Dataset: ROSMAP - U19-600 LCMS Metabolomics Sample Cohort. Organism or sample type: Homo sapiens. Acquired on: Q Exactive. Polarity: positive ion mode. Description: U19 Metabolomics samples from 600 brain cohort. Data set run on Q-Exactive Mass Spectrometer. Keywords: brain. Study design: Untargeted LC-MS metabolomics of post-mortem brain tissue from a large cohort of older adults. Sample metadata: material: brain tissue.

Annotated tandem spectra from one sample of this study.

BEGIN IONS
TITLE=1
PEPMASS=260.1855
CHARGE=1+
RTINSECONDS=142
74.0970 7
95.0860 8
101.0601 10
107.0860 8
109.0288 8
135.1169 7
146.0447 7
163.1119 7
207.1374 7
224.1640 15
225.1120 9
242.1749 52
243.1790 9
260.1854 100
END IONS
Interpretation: Composition C13H26NO4+; not identified further.
Peaks: 74.0970 C4H12N+; 95.0860 C7H11+; 101.0601 C5H9O2+; 107.0860 C8H11+; 109.0288 C6H5O2+; 135.1169 C10H15+; 146.0447 C5H8NO4+; 163.1119 C11H15O+ (loss of C2H11NO3); 242.1749 C13H24NO3+ (loss of H2O); 260.1854 precursor

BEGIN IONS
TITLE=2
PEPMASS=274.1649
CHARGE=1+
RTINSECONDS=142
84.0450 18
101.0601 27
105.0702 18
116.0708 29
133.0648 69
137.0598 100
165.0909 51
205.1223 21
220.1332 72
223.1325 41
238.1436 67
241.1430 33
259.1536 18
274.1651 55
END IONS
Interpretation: Ion formula probably C13H24NO5+.
Peaks: 84.0450 C4H6NO+; 101.0601 C5H9O2+; 105.0702 C8H9+; 116.0708 C5H10NO2+; 133.0648 C9H9O+; 137.0598 C8H9O2+; 165.0909 C10H13O2+; 220.1332 C13H18NO2+ (loss of 3 H2O); 238.1436 C13H20NO3+ (loss of 2 H2O); 274.1651 precursor

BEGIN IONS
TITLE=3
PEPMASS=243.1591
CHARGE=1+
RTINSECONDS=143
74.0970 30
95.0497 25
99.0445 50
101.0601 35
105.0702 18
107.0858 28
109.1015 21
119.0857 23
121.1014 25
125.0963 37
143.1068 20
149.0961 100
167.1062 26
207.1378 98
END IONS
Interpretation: Ion C13H23O4+, likely [M+H]+ of C13H22O4; structure open.
Peaks: 95.0497 C6H7O+; 99.0445 C5H7O2+; 101.0601 C5H9O2+; 105.0702 C8H9+; 107.0858 C8H11+; 109.1015 C8H13+; 119.0857 C9H11+; 121.1014 C9H13+; 125.0963 C8H13O+; 143.1068 C8H15O2+; 149.0961 C10H13O+ (loss of C3H10O3); 167.1062 C10H15O2+ (loss of C3H8O2); 207.1378 C13H19O2+ (loss of 2 H2O)

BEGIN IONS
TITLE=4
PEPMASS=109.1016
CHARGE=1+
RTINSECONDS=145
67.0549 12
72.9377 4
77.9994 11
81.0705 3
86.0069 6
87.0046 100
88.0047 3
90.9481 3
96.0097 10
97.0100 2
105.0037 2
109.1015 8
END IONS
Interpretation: No confident match or formula.

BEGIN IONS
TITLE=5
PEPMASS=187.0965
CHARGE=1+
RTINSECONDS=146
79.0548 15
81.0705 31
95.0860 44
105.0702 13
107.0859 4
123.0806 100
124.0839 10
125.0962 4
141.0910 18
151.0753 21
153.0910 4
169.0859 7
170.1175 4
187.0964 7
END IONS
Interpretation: Composition C9H15O4+; not identified further.
Peaks: 79.0548 C6H7+; 81.0705 C6H9+; 95.0860 C7H11+ (loss of C2H4O4); 105.0702 C8H9+ (loss of CH6O4); 123.0806 C8H11O+ (loss of CH2O2 + H2O); 125.0962 C8H13O+ (loss of CH2O3); 141.0910 C8H13O2+ (loss of CH2O2); 151.0753 C9H11O2+ (loss of 2 H2O); 169.0859 C9H13O3+ (loss of H2O); 187.0964 precursor
